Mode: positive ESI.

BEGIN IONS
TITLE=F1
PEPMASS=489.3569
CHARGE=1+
489.3578 69 C30H49O5+ precursor
471.3457 80 C30H47O4+ (loss of H2O)
453.3374 37 C30H45O3+ (loss of 2 H2O)
335.2579 33 C21H35O3+
261.2214 22 C18H29O+
173.1327 22 C13H17+
161.1327 24 C12H17+
155.0100 44
147.1167 29 C11H15+
145.1013 36 C11H13+
135.1163 32
133.1009 41
131.0855 29 C10H11+
123.1168 23 C9H15+
121.1012 49
119.0854 37 C9H11+
109.1011 43 C8H13+
107.0857 39 C8H11+
105.0699 32 C8H9+
97.1012 32 C7H13+
95.0855 77 C7H11+
93.0701 53 C7H9+
83.0856 35 C6H11+
81.0701 100 C6H9+
79.0544 27 C6H7+
69.0702 54 C5H9+
67.0546 66 C5H7+
55.0547 30 C4H7+
END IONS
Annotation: Ion formula C30H49O5+; adduct and structure open. Confidence 0.99. Elutes at 5.7 min.

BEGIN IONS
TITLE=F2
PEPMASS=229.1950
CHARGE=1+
229.1950 100 C17H25+ precursor
211.1480 3
201.1635 4 C15H21+ (loss of C2H4)
187.1479 7 C14H19+ (loss of C3H6)
185.1321 1 C14H17+ (loss of C3H8)
173.1324 12 C13H17+ (loss of C4H8)
169.1009 2
161.1324 2 C12H17+ (loss of C5H8)
159.1167 9 C12H15+ (loss of C5H10)
155.0104 4
149.1323 4 C11H17+ (loss of C6H8)
147.1167 9 C11H15+ (loss of C6H10)
145.1010 6 C11H13+ (loss of C6H12)
135.1167 10
133.1010 10
131.0855 3 C10H11+ (loss of C7H14)
121.1011 9
119.0854 8 C9H11+
117.0698 1 C9H9+
109.1012 4 C8H13+
107.0854 7 C8H11+
105.0698 6 C8H9+
98.9842 2
95.0854 9 C7H11+
93.0698 6 C7H9+
91.0542 2 C7H7+
81.0700 8 C6H9+
67.0546 2 C5H7+
END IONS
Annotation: Ion formula C17H25+; adduct and structure open. Confidence 0.99. Elutes at 5.8 min.

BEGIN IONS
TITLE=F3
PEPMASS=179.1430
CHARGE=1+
179.1430 93 C12H19O+ precursor
161.1325 59 C12H17+ (loss of H2O)
135.1168 13
133.1011 41
123.0804 6 C8H11O+ (loss of C4H8)
121.1012 10
119.0855 49 C9H11+ (loss of C3H8O)
113.0961 15 C7H13O+ (loss of C5H6)
111.0805 6 C7H11O+ (loss of C5H8)
109.1012 13 C8H13+ (loss of C4H6O)
109.0646 6 C7H9O+ (loss of C5H10)
107.0855 13 C8H11+ (loss of C4H8O)
105.0699 36 C8H9+ (loss of C4H10O)
99.0805 11 C6H11O+ (loss of C6H8)
97.0648 27 C6H9O+ (loss of C6H10)
95.0855 100 C7H11+ (loss of C5H8O)
95.0492 7 C6H7O+ (loss of C6H12)
93.0699 47 C7H9+ (loss of C5H10O)
91.0542 42 C7H7+ (loss of C5H12O)
85.0648 6 C5H9O+ (loss of C7H10)
83.0856 30 C6H11+ (loss of C6H8O)
83.0493 16 C5H7O+ (loss of C7H12)
81.0700 100 C6H9+ (loss of C6H10O)
79.0544 45 C6H7+
69.0702 18 C5H9+
67.0546 67 C5H7+
56.9652 8
55.0547 17 C4H7+
END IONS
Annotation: Ion formula C12H19O+; adduct and structure open. Confidence 1.00. Elutes at 5.6 min.

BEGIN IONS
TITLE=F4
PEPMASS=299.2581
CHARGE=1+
299.2581 100 C18H35O3+ precursor
243.2319 8 C15H31O2+ (loss of C3H4O)
151.1479 2
137.1323 7 C10H17+
135.1167 1
125.1324 3 C9H17+
123.1167 13 C9H15+
111.1168 9 C8H15+
109.1012 24 C8H13+
103.0751 3 C5H11O2+
97.1012 15 C7H13+
95.0855 43 C7H11+
93.0700 1
89.0597 5
85.1013 34 C6H13+
85.0648 1
83.0856 23 C6H11+
81.0700 34 C6H9+
71.0858 53 C5H11+
69.0702 29 C5H9+
67.0546 14 C5H7+
57.0704 66 C4H9+
57.0340 26 C3H5O+
55.0548 8 C4H7+
END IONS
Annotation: Ion formula C18H35O3+; adduct and structure open. Confidence 1.00. Elutes at 5.7 min.

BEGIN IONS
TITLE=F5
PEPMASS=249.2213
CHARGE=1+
249.2212 100 C17H29O+ precursor
231.2108 23 C17H27+ (loss of H2O)
175.1478 7 C13H19+ (loss of C4H10O)
165.1273 8 C11H17O+ (loss of C6H12)
161.1325 11 C12H17+ (loss of C5H12O)
149.1325 11 C11H17+
147.1167 17 C11H15+
137.1324 8 C10H17+
137.0960 29 C9H13O+
135.1167 17
133.1011 15
123.1167 14 C9H15+
121.1011 17
119.0854 14 C9H11+
109.1012 28 C8H13+
107.0855 16 C8H11+
105.0698 8 C8H9+
97.0648 8 C6H9O+
95.0855 52 C7H11+
93.0698 21 C7H9+
91.0542 9 C7H7+
83.0856 9 C6H11+
81.0700 45 C6H9+
79.0544 13 C6H7+
69.0701 14 C5H9+
67.0546 38 C5H7+
55.0547 10 C4H7+
55.0183 7 C3H3O+
END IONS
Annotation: Ion formula C17H29O+; adduct and structure open. Confidence 1.00. Elutes at 5.6 min.

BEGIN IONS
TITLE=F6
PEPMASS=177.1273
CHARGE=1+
177.1273 100 C12H17O+ precursor
159.1168 28 C12H15+ (loss of H2O)
149.1325 13 C11H17+ (loss of CO)
149.0959 2 C10H13O+ (loss of C2H4)
135.1167 6
135.0804 4 C9H11O+ (loss of C3H6)
133.1011 16
131.0855 10 C10H11+ (loss of C2H6O)
121.1011 6
121.0649 2 C8H9O+ (loss of C4H8)
119.0855 3 C9H11+ (loss of C3H6O)
117.0698 10 C9H9+ (loss of C3H8O)
111.0804 2 C7H11O+ (loss of C5H6)
109.0647 3 C7H9O+ (loss of C5H8)
107.0855 9 C8H11+ (loss of C4H6O)
107.0491 2 C7H7O+ (loss of C5H10)
105.0699 6 C8H9+ (loss of C4H8O)
97.0648 4 C6H9O+ (loss of C6H8)
95.0855 5 C7H11+ (loss of C5H6O)
95.0491 5 C6H7O+ (loss of C6H10)
93.0699 22 C7H9+ (loss of C5H8O)
91.0542 8 C7H7+ (loss of C5H10O)
83.0857 3 C6H11+ (loss of C6H6O)
81.0700 15 C6H9+ (loss of C6H8O)
81.0337 3 C5H5O+ (loss of C7H12)
79.0544 10 C6H7+ (loss of C6H10O)
69.0702 3 C5H9+
67.0546 10 C5H7+
END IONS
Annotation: Ion formula C12H17O+; adduct and structure open. Confidence 1.00. Elutes at 5.6 min.

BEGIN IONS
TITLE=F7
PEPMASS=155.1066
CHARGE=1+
155.1064 3 C9H15O2+ precursor
137.0961 2
131.9743 5
119.0855 3
113.9637 9
111.0804 6 C7H11O+ (loss of C2H4O)
109.1012 32 C8H13+ (loss of CH2O2)
107.0856 2
95.0856 7 C7H11+ (loss of C2H4O2)
95.0492 5 C6H7O+ (loss of C3H8O)
93.0700 4
91.0542 7 C7H7+ (loss of C2H8O2)
90.9477 3
85.0649 2
83.0857 7 C6H11+ (loss of C3H4O2)
81.0701 15 C6H9+ (loss of C3H6O2)
72.9374 5
71.0494 4
67.0546 100 C5H7+ (loss of C4H8O2)
59.0496 5 C3H7O+ (loss of C6H8O)
57.0340 4
55.0548 13 C4H7+
END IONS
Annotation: Ion C9H15O2+, likely [M+H]+ of C9H14O2; structure open. Confidence 0.92. Elutes at 5.6 min.

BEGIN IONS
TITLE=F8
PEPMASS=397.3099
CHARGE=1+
397.3096 100 C27H41O2+ precursor
255.2098 8
253.1951 11 C19H25+
241.1950 8 C18H25+
227.1793 12 C17H23+
215.1793 6 C16H23+
213.1639 13 C16H21+
199.1485 6 C15H19+
173.1322 7 C13H17+
171.1163 6 C13H15+
161.1325 10 C12H17+
159.1167 16 C12H15+
157.1014 6 C12H13+
149.1323 7 C11H17+
147.1168 13 C11H15+
145.1011 18 C11H13+
135.1166 6
133.1011 11
121.1011 10
119.0855 12 C9H11+
109.1011 12 C8H13+
107.0856 11 C8H11+
105.0700 8 C8H9+
97.1012 10 C7H13+
95.0855 13 C7H11+
93.0699 8 C7H9+
81.0700 12 C6H9+
69.0702 6 C5H9+
END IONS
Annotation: Ion formula C27H41O2+; adduct and structure open. Confidence 0.98. Elutes at 5.8 min.

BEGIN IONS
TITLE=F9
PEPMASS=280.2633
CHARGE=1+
280.2636 100 C18H34NO+ precursor
262.2533 6 C18H32N+ (loss of H2O)
262.2244 7
250.2535 10 C17H32N+ (loss of CH2O)
138.1359 5
135.1170 6
123.1170 8 C9H15+
121.1012 9
110.1046 6
109.1011 15 C8H13+
107.0856 7 C8H11+
105.0698 5 C8H9+
97.1013 6 C7H13+
96.0888 11
95.0855 33 C7H11+
93.0698 11 C7H9+
91.0541 6 C7H7+
83.0856 9 C6H11+
82.0734 12
82.0656 5 C5H8N+
81.0700 42 C6H9+
79.0544 10 C6H7+
71.0859 5 C5H11+
69.0702 15 C5H9+
68.0579 6
67.0545 34 C5H7+
56.0499 6 C3H6N+
55.0547 7 C4H7+
END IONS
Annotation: Ion formula C18H34NO+; adduct and structure open. Confidence 0.95. Elutes at 5.7 min.

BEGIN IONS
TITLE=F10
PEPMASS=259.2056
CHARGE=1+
259.2057 100 C18H27O+ precursor
241.1951 40 C18H25+ (loss of H2O)
199.1478 14 C15H19+ (loss of C3H8O)
185.1324 16 C14H17+ (loss of C4H10O)
175.1481 16 C13H19+ (loss of C5H8O)
173.1325 21 C13H17+ (loss of C5H10O)
171.1169 14 C13H15+ (loss of C5H12O)
161.1325 35 C12H17+ (loss of C6H10O)
159.1168 14 C12H15+
157.1013 10 C12H13+
147.1166 27 C11H15+
145.1011 18 C11H13+
143.0854 18 C11H11+
133.1010 13
131.0855 15 C10H11+
129.0699 10 C10H9+
121.1013 7
119.0856 14 C9H11+
117.0698 12 C9H9+
105.0699 30 C8H9+
99.0805 7 C6H11O+
95.0856 9 C7H11+
93.0699 7 C7H9+
91.0542 11 C7H7+
83.0857 7 C6H11+
81.0700 10 C6H9+
71.0858 8 C5H11+
67.0546 7 C5H7+
END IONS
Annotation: Ion formula C18H27O+; adduct and structure open. Likely class: Fatty Acyls. Confidence 1.00. Elutes at 5.7 min.

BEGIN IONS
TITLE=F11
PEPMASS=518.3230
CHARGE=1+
518.3227 7 C26H49NO7P+ precursor
500.3157 3
184.0732 100 C5H15NO4P+
124.9997 8 C2H6O4P+
104.1069 91 C5H14NO+
86.0965 24 C5H12N+
60.0812 7 C3H10N+
END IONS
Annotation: Level 3: LPC 18:3 | C26H48NO7P | [M+H]+. Double-bond position and branching are not determined. Elutes at 5.8 min.

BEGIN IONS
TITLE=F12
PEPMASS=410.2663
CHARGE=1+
410.2626 16 C19H41NO6P+ precursor
392.2559 17 C19H39NO5P+ (loss of H2O)
357.2777 13
336.2296 7 C16H35NO4P+ (loss of C3H6O2)
256.2633 46 C16H34NO+
238.2529 100 C16H32N+
155.0104 5 C3H8O5P+
97.1012 2
95.0854 3
84.0809 11 C5H10N+
83.0857 3
81.0699 2
69.0702 3
END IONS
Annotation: Lipid LPE O-14:1 (C19H40NO6P, [M+H]+); chains and positions are not fixed. Confidence 0.93. Elutes at 5.8 min.

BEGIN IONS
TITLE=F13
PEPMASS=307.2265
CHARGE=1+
307.2277 69 C19H31O3+ precursor
275.2007 100 C18H27O2+ (loss of CH4O)
257.1897 16 C18H25O+ (loss of CH6O2)
203.1276 22
177.1271 14 C12H17O+
159.1169 27 C12H15+
151.1114 15 C10H15O+
149.0961 43 C10H13O+
147.1167 15 C11H15+
145.1013 18 C11H13+
135.1169 19
133.1013 23
131.0856 14 C10H11+
125.0961 34 C8H13O+
121.1012 19
119.0855 20 C9H11+
109.1012 16 C8H13+
107.0856 49 C8H11+
105.0700 15 C8H9+
99.0804 19
97.1012 19 C7H13+
95.0855 34 C7H11+
93.0700 23 C7H9+
81.0700 21 C6H9+
79.0544 20 C6H7+
71.0859 22
67.0546 21 C5H7+
55.0547 14 C4H7+
END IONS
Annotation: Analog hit: FA 18:2;O3 | [M+H-2H2O]+ | delta +14.0157 | +CH2. Ion formula C19H31O3+. The formula is firmer than the structure. Elutes at 5.7 min.

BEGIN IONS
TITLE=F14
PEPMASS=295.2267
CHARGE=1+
295.2241 100 C18H31O3+ precursor
277.2163 87 C18H29O2+ (loss of H2O)
165.1271 14 C11H17O+
161.1323 14 C12H17+
151.1116 30 C10H15O+
149.1327 13 C11H17+
147.1167 15 C11H15+
137.0961 14 C9H13O+
135.1169 16
133.1010 21
121.1011 30
119.0856 18 C9H11+
111.0803 13
109.1012 26 C8H13+
107.0855 23 C8H11+
105.0701 16 C8H9+
99.0805 18 C6H11O+
97.1012 17 C7H13+
95.0855 37 C7H11+
93.0699 43 C7H9+
91.0542 15 C7H7+
83.0856 20 C6H11+
81.0700 44 C6H9+
79.0544 23 C6H7+
71.0858 32 C5H11+
69.0702 26 C5H9+
67.0546 35 C5H7+
55.0547 14 C4H7+
END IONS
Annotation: [M+H]+ of FA 18:3;O, C18H30O3; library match, given at the level the spectrum supports. Elutes at 5.8 min.

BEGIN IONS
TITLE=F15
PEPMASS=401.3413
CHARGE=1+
401.3408 53 C27H45O2+ precursor
383.3307 100 C27H43O+ (loss of H2O)
273.2211 67 C19H29O+
257.2263 24 C19H29+
255.2106 76 C19H27+
241.1949 47 C18H25+
215.1794 47 C16H23+
213.1636 14 C16H21+
187.1480 37 C14H19+
173.1324 15 C13H17+
161.1324 24 C12H17+
159.1168 25 C12H15+
153.1273 19 C10H17O+
147.1167 28 C11H15+
145.1012 20 C11H13+
135.1167 22
133.1011 21
127.1116 17 C8H15O+
121.1012 16
119.0855 13 C9H11+
109.1012 23 C8H13+
107.0855 22 C8H11+
105.0698 20 C8H9+
99.0804 38 C6H11O+
95.0855 31 C7H11+
83.0856 16 C6H11+
81.0700 39 C6H9+
69.0702 33 C5H9+
END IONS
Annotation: Ion formula C27H45O2+; adduct and structure open. Confidence 1.00. Elutes at 5.8 min.

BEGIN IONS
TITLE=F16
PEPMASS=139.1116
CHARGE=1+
139.1117 43 C9H15O+ precursor
121.1012 10
121.0649 2
97.0648 16 C6H9O+ (loss of C3H6)
95.0855 14 C7H11+ (loss of C2H4O)
95.0492 4
93.0699 33 C7H9+ (loss of C2H6O)
91.0542 4
83.0856 4 C6H11+ (loss of C3H4O)
83.0493 100 C5H7O+ (loss of C4H8)
81.0700 8 C6H9+ (loss of C3H6O)
79.0544 31 C6H7+ (loss of C3H8O)
71.0858 4 C5H11+ (loss of C4H4O)
71.0494 5 C4H7O+ (loss of C5H8)
69.0702 16 C5H9+ (loss of C4H6O)
69.0338 8 C4H5O+ (loss of C5H10)
67.0546 14 C5H7+ (loss of C4H8O)
57.0340 10 C3H5O+ (loss of C6H10)
56.9653 3
55.0547 29 C4H7+ (loss of C5H8O)
55.0183 7 C3H3O+ (loss of C6H12)
END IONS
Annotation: Ion formula C9H15O+; adduct and structure open. Confidence 1.00. Elutes at 5.6 min.

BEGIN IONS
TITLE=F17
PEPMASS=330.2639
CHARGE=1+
325.1702 28
313.2195 52
307.1574 26
235.2066 14 C16H27O+ (loss of C2H9NO3)
217.1951 36 C16H25+
193.1950 100 C14H25+
173.1174 31 C9H17O3+
172.1329 24 C9H18NO2+
161.1326 19 C12H17+
155.1070 16 C9H15O2+
154.1221 17 C9H16NO+
147.1168 23 C11H15+
137.1326 15 C10H17+
135.1165 13
133.1012 20
123.1169 27 C9H15+
121.1011 17
119.0858 15 C9H11+
111.1167 14 C8H15+
109.1011 56 C8H13+
100.1120 39
97.1012 36 C7H13+
95.0856 58 C7H11+
83.0857 31 C6H11+
81.0700 66 C6H9+
69.0701 35 C5H9+
67.0546 32 C5H7+
61.0111 24
END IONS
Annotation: Ion formula C18H36NO4+; adduct and structure open. Confidence 1.00. Elutes at 5.8 min.

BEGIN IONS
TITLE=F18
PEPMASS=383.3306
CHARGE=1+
383.3305 100 C27H43O+ precursor
365.3203 11 C27H41+ (loss of H2O)
255.2108 23 C19H27+
241.1951 23 C18H25+
215.1794 14 C16H23+
213.1638 10 C16H21+
201.1636 12 C15H21+
189.1636 11 C14H21+
187.1481 16 C14H19+
173.1323 10 C13H17+
161.1323 15 C12H17+
159.1168 16 C12H15+
149.1322 13 C11H17+
147.1167 20 C11H15+
145.1011 15 C11H13+
135.1167 14
133.1011 13
123.1168 9 C9H15+
121.1011 19
119.0855 11 C9H11+
109.1012 26 C8H13+
107.0854 18 C8H11+
105.0699 10 C8H9+
95.0855 26 C7H11+
93.0698 10 C7H9+
83.0856 11 C6H11+
81.0700 26 C6H9+
69.0702 17 C5H9+
END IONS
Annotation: Ion formula C27H43O+; adduct and structure open. Confidence 1.00. Elutes at 5.8 min.

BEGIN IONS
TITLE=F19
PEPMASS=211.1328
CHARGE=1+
211.1323 19 C12H19O3+ precursor
193.1223 49 C12H17O2+ (loss of H2O)
175.1479 11
175.1118 26 C12H15O+ (loss of 2 H2O)
157.1012 24 C12H13+ (loss of 3 H2O)
149.0961 10 C10H13O+ (loss of C2H6O2)
147.1168 25 C11H15+ (loss of CH2O2 + H2O)
133.1011 23
131.0855 18 C10H11+ (loss of C2H8O3)
129.0698 16 C10H9+ (loss of C2H10O3)
121.1011 11
119.0855 28 C9H11+ (loss of C3H8O3)
111.0804 15 C7H11O+
107.0856 11 C8H11+
105.0699 25 C8H9+
97.1012 16 C7H13+
95.0855 20 C7H11+
95.0491 43 C6H7O+
93.0699 21 C7H9+
91.0542 29 C7H7+
83.0856 54 C6H11+
83.0493 41 C5H7O+
81.0700 35 C6H9+
81.0337 100 C5H5O+
79.0544 25 C6H7+
69.0702 13 C5H9+
67.0546 24 C5H7+
55.0547 25 C4H7+
END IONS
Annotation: Ion formula C12H19O3+; adduct and structure open. Confidence 1.00. Elutes at 5.6 min.

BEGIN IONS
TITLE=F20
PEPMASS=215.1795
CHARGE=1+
215.1795 100 C16H23+ precursor
197.1334 1
187.1479 3 C14H19+ (loss of C2H4)
173.1325 8 C13H17+ (loss of C3H6)
159.1168 15 C12H15+ (loss of C4H8)
147.1169 4 C11H15+ (loss of C5H8)
145.1011 10 C11H13+ (loss of C5H10)
135.1167 2
133.1012 12
131.0856 5 C10H11+ (loss of C6H12)
123.1171 1 C9H15+ (loss of C7H8)
121.1011 8
119.0854 9 C9H11+ (loss of C7H12)
117.0700 1 C9H9+ (loss of C7H14)
109.1012 4 C8H13+
107.0856 7 C8H11+
105.0699 9 C8H9+
97.1011 1
95.0855 7 C7H11+
93.0700 5 C7H9+
91.0542 2 C7H7+
83.0856 2 C6H11+
81.0701 5 C6H9+
79.0544 2 C6H7+
69.0702 1 C5H9+
67.0546 2 C5H7+
55.0547 1 C4H7+
END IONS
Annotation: Ion formula C16H23+; adduct and structure open. Confidence 1.00. Elutes at 5.8 min.

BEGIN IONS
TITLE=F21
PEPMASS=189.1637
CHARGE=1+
189.1636 100 C14H21+ precursor
171.1167 1
161.1325 10 C12H17+ (loss of C2H4)
147.1168 15 C11H15+ (loss of C3H6)
145.1004 2 C11H13+ (loss of C3H8)
143.0854 1
133.1011 28
131.0852 1
123.1169 1
121.1011 5
119.0855 12 C9H11+ (loss of C5H10)
109.1011 9 C8H13+ (loss of C6H8)
107.0855 23 C8H11+ (loss of C6H10)
105.0699 10 C8H9+ (loss of C6H12)
97.1010 1
95.0855 27 C7H11+ (loss of C7H10)
93.0699 15 C7H9+ (loss of C7H12)
91.8664 1
91.0542 5 C7H7+ (loss of C7H14)
83.0856 1 C6H11+
81.0700 17 C6H9+
79.0544 4 C6H7+
69.0702 2 C5H9+
67.0545 4 C5H7+
55.0547 1 C4H7+
END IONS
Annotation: Ion formula C14H21+; adduct and structure open. Confidence 1.00. Elutes at 5.8 min.

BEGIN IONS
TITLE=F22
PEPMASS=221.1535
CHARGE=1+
221.1536 65 C14H21O2+ precursor
203.1430 34 C14H19O+ (loss of H2O)
185.1324 20 C14H17+ (loss of 2 H2O)
175.1480 17 C13H19+ (loss of CH2O2)
175.1118 6 C12H15O+ (loss of C2H6O)
165.0908 11 C10H13O2+ (loss of C4H8)
161.1325 100 C12H17+ (loss of C2H4O2)
161.0962 7 C11H13O+ (loss of C3H8O)
159.1168 20 C12H15+ (loss of C2H6O2)
157.1014 4
147.1168 5 C11H15+ (loss of C3H6O2)
147.0804 5 C10H11O+ (loss of C4H10O)
145.1013 4
143.0856 5 C11H11+ (loss of C3H10O2)
133.1011 12
127.0754 5 C7H11O2+ (loss of C7H10)
121.1011 8
119.0855 19 C9H11+
109.0647 5 C7H9O+
107.0855 38 C8H11+
105.0699 19 C8H9+
95.0855 10 C7H11+
93.0698 17 C7H9+
91.0541 3
85.0650 5 C5H9O+
81.0700 14 C6H9+
79.0544 5 C6H7+
69.0702 5 C5H9+
END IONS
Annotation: Ion formula C14H21O2+; adduct and structure open. Confidence 1.00. Elutes at 5.8 min.

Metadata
Source given for the study: environmental samples
MS platform: Q Exactive
Sample: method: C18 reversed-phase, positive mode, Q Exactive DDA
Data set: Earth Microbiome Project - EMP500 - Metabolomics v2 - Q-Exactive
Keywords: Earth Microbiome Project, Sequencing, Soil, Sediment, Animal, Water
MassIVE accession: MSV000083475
